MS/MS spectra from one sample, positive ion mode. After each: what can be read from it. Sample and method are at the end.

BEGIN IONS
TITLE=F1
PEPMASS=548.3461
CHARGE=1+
85.101 17 C6H13+
89.060 100 C4H9O2+
133.086 58 C6H13O3+
154.123 6 C9H16NO+
177.112 14 C8H17O4+
210.185 84 C13H24NO+
211.189 48
227.211 15
228.196 9 C13H26NO2+
228.215 9
257.248 12 C16H33O2+
283.175 15 C12H27O7+
301.275 8
451.363 66 C24H51O7+
END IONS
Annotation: The ion is C24H54NO10S+. Likely class: Organic sulfuric acids and derivatives. Confidence 0.99. It comes off at 11.7 min.

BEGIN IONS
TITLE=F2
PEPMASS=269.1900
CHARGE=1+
81.070 7 C6H9+
95.085 9 C7H11+
109.101 7 C8H13+
113.096 10 C7H13O+
145.101 13 C11H13+
171.080 47 C12H11O+
186.185 7
187.148 49 C14H19+
187.188 13
199.148 13 C15H19+
213.127 90 C15H17O+
227.143 59 C16H19O+
228.232 29
269.190 100 precursor
END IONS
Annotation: The ion is C19H25O+. Confidence 1.00. It comes off at 10.8 min.

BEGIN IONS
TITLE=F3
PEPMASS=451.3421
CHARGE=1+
85.101 5 C6H13+
111.044 5 C6H7O2+
153.055 7 C8H9O3+
181.049 9 C9H9O4+
191.107 6 C12H15O2+
209.117 100 C12H17O3+
237.112 94 C13H17O4+
293.175 13 C17H25O4+
395.279 7 C23H39O5+
END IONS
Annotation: The ion is best explained as C27H47O5+. It comes off at 11.6 min.

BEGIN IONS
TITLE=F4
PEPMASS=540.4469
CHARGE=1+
81.070 5 C6H9+
85.101 17 C6H13+
89.060 100
97.101 7 C7H13+
105.034 11 C7H5O+
109.102 5 C8H13+
111.117 6 C8H15+
133.086 65
177.112 21
193.086 10 C11H13O3+
285.280 4 C18H37O2+
313.236 14
327.202 9 C14H31O8+
523.420 10 C28H59O8+
END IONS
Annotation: Likely formula C28H58O8 ([M+NH4]+, ion C28H62NO8+). Likely class: Organooxygen compounds. Confidence 0.95. It comes off at 11.4 min.
Structure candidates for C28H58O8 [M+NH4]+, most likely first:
  CCCCCCCCCCCCCCOCCOCCOCCOCCOCCOCCOCCO (52%)
  not listed (48%)

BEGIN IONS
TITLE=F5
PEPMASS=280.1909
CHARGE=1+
81.070 30 C6H9+
83.086 22 C6H11+
95.086 34 C7H11+
97.101 13 C7H13+
100.112 24 C6H14N+
109.101 24 C8H13+
121.101 12 C9H13+
125.023 15 C6H5O3+
133.101 13 C10H13+
180.102 22 C10H14NO2+
181.086 42 C10H13O3+
245.227 20
263.237 22
280.191 100 precursor
END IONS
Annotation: The ion is C16H26NO3+. Confidence 0.99. It comes off at 10.3 min.

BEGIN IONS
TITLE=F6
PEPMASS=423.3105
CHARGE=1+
153.055 8 C8H9O3+
181.050 7 C9H9O4+
191.107 5 C12H15O2+
209.117 100 C12H17O3+
237.112 100 C13H17O4+
255.123 12 C13H19O5+
293.175 12 C17H25O4+
END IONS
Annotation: The ion is C25H43O5+. Confidence 0.93. It comes off at 11.3 min.

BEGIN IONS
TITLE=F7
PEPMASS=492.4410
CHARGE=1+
81.070 6 C6H9+
109.101 21 C8H13+
137.096 7 C9H13O+
144.024 4
154.123 79 C9H16NO+
172.133 100 C9H18NO2+
456.420 6 C31H54NO+
457.404 5 C31H53O2+
474.431 22 C31H56NO2+
492.443 55 precursor
END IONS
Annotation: Tentative composition C31H58NO3+. Confidence 0.87. It comes off at 12.7 min.

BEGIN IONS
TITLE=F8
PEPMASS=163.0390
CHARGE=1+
95.049 5
105.033 100 C7H5O+
133.028 6 C8H5O2+
135.044 5 C8H7O2+
163.039 33 precursor
END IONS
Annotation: The ion is C9H7O3+. Confidence 1.00. It comes off at 9.8 min.

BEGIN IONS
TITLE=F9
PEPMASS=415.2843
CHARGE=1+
81.070 11 C6H9+
95.085 8 C7H11+
107.085 6 C8H11+
109.065 12 C7H9O+
119.085 9 C9H11+
121.101 7 C9H13+
123.117 7 C9H15+
141.091 18 C8H13O2+
219.174 9 C15H23O+
229.122 13 C15H17O2+
231.138 56 C15H19O2+
285.186 20 C19H25O2+
341.249 16 C23H33O2+
415.283 100 precursor
END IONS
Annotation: The ion is C26H39O4+. Confidence 1.00. It comes off at 11.1 min.

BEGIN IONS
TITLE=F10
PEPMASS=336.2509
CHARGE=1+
81.070 9 C6H9+
89.060 13
95.086 13 C7H11+
111.117 8 C8H15+
129.128 8 C8H17O+
133.086 6
151.096 8
151.148 8 C11H19+
169.159 5 C11H21O+
301.143 7
301.180 7
319.154 7
319.191 7
336.252 100 precursor
END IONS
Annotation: The ion is C18H35NNaO3+. Another ion of the same compound would help confirm this. Confidence 0.96. It comes off at 8.2 min.

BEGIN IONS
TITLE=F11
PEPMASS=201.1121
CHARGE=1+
81.070 5
83.049 33 C5H7O+
95.086 11
101.060 96 C5H9O2+
111.044 100 C6H7O2+
113.096 20 C7H13O+
123.080 10
129.055 99 C6H9O3+
137.096 4 C9H13O+
141.091 9
147.065 46 C6H11O4+
155.107 5 C9H15O2+
183.102 4 C10H15O3+
201.112 81 precursor
END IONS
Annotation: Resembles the [M+H]+ spectrum of adipic acid (O=C(O)CCCCC(=O)O, m/z 147.0652); the precursor differs by +C4H6. So [M+H]+ of C10H16O4. The formula is firmer than the structure. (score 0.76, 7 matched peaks). It comes off at 6.0 min.

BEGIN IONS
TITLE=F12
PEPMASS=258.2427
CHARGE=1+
85.101 2 C6H13+
90.055 13 C3H8NO2+
198.222 38 C13H28N+
223.170 3
226.180 5
258.243 100 precursor
END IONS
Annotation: Likely formula C15H31NO2 ([M+H]+, ion C15H32NO2+). Likely class: Carboxylic acids and derivatives. Confidence 0.94. It comes off at 9.4 min.
Structure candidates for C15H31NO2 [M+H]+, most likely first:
  3-(dodecylamino)propanoic acid, CCCCCCCCCCCCNCCC(=O)O (51%)
  not listed (49%)

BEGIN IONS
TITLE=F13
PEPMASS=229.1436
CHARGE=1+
81.070 13 C6H9+
91.054 19 C7H7+
95.086 21 C7H11+
96.089 11
105.070 12 C8H9+
107.086 11 C8H11+
109.101 26 C8H13+
119.086 10 C9H11+
133.101 96 C10H13+
151.112 45 C10H15O+
161.096 23 C11H13O+
176.152 15
179.107 27 C11H15O2+
215.128 100 C11H19O4+
END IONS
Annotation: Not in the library, but it fragments like 10-Methoxy-10-oxodecanoic acid (COC(=O)CCCCCCCCC(=O)O) offset by +12.0000 = +C. Ion C12H21O4+, neutral C12H20O4. Treat the relationship as a lead only. It comes off at 8.1 min.

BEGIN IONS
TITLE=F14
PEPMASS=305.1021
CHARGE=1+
145.101 5 C11H13+
157.101 5 C12H13+
159.117 5 C12H15+
171.117 5 C13H15+
199.112 5 C14H15O+
217.050 34 C12H9O4+
241.159 5
245.154 5
259.133 6
259.169 8
287.092 100 C16H15O5+
287.128 5
287.161 11
305.103 25 precursor
END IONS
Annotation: Tentative composition C16H17O6+. Confidence 0.77. It comes off at 6.9 min.

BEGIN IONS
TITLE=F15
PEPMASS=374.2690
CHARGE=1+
83.086 21 C6H11+
100.112 17 C6H14N+
140.107 12 C8H14NO+
219.174 10 C15H23O+
221.177 8
222.186 12 C14H24NO+
233.154 71 C15H21O2+
249.185 9 C16H25O2+
290.212 7 C18H28NO2+
306.243 91 C19H32NO2+
328.225 25
346.236 10
346.274 100 C22H36NO2+
374.270 63 precursor
END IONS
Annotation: The ion is C23H36NO3+. Confidence 0.99. It comes off at 10.4 min.

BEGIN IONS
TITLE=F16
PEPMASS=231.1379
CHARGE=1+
79.054 9 C6H7+
81.070 53 C6H9+
107.049 8 C7H7O+
109.065 100 C7H9O+
135.080 10 C9H11O+
213.127 4 C15H17O+
213.241 15
231.138 49 precursor
END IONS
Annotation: The ion is C15H19O2+. Confidence 1.00. It comes off at 9.5 min.

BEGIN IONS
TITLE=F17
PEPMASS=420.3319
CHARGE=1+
83.049 5 C5H7O+
89.060 14
101.060 29 C5H9O2+
111.044 30 C6H7O2+
129.055 39 C6H9O3+
145.122 9 C8H17O2+
147.065 44 C6H11O4+
155.070 12 C8H11O3+
163.133 18 C8H19O3+
171.138 100 C10H19O2+
173.081 16 C8H13O4+
217.107 6 C10H17O5+
285.206 19
END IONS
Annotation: Likely formula C22H42O6 ([M+NH4]+, ion C22H46NO6+). Confidence 0.94. It comes off at 11.1 min.

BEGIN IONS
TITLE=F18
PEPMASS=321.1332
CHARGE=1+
217.050 100 C12H9O4+
289.107 44 C16H17O5+
321.133 12 precursor
END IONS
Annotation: Likely formula C17H20O6 ([M+H]+, ion C17H21O6+). Confidence 0.94. It comes off at 7.7 min.

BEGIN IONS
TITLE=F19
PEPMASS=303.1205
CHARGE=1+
81.070 4 C6H9+
95.086 7 C7H11+
107.085 4 C8H11+
109.101 5 C8H13+
113.060 10 C6H9O2+
115.075 12 C6H11O2+
119.086 5 C9H11+
121.101 5 C9H13+
133.101 5 C10H13+
176.120 5 C12H16O+•
243.138 4
257.190 4
285.186 9
303.121 100 precursor
END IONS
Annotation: Likely formula C15H20O5 ([M+Na]+, ion C15H20NaO5+). Confidence 0.94. It comes off at 9.6 min.

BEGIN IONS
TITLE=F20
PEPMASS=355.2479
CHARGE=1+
85.101 11 C6H13+
95.086 11 C7H11+
109.101 5 C8H13+
113.096 15 C7H13O+
155.107 12 C9H15O2+
163.075 7 C10H11O2+
179.107 12 C11H15O2+
181.122 26 C11H17O2+
189.091 8 C12H13O2+
211.133 8 C12H19O3+
263.201 32 C17H27O2+
273.185 7 C18H25O2+
291.195 100 C18H27O3+
323.222 33 C19H31O4+
END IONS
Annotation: Likely formula C20H34O5 ([M+H]+, ion C20H35O5+). Confidence 0.95. It comes off at 10.8 min.

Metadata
Source given for the study: environmental samples
Acquired on: Q Exactive
Study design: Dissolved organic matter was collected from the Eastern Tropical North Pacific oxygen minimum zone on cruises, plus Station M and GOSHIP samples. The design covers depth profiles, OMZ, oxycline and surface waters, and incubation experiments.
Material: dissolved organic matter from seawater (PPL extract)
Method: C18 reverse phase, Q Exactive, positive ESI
Extract: solid phase extraction (PPL), methanol
Title: Lab ETNP 2017 and 2018
